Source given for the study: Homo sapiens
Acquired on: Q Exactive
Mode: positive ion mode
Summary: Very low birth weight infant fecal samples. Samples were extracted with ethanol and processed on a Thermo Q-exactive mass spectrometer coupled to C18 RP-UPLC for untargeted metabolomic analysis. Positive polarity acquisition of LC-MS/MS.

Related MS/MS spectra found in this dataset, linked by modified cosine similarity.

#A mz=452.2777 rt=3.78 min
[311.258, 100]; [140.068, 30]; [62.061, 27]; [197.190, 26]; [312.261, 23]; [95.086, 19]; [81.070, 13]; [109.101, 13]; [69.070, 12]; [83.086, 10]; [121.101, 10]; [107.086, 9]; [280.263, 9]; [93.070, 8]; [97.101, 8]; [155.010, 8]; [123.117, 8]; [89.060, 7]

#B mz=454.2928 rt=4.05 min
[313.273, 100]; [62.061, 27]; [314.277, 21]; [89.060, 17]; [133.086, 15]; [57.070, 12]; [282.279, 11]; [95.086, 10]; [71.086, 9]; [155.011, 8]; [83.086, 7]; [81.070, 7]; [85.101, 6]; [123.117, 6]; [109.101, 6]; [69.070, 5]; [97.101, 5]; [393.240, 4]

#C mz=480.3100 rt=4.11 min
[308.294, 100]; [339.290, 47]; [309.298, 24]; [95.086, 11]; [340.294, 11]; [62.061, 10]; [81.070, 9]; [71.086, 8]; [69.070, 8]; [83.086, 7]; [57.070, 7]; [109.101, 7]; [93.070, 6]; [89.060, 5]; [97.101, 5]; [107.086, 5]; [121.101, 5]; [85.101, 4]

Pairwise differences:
C = B +C2H2 (26.017)
C = A +C2H4 (28.032)

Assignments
C: [M+H]+ of LPE 18:1, C23H46NO7P (rule-based lipid annotation).
B: Main product ions: 313.273 C19H37O3+, 89.060 C4H9O2+, 62.061 C2H8NO+. Level 3: LPE 16:0 | C21H44NO7P | [M+H]+. The spectrum gives chain length, not branching or attachment site.
A: Fragments are those of a lysophosphatidylethanolamine. Mass fits LPE 16:1, C21H42NO7P, as [M+H]+.
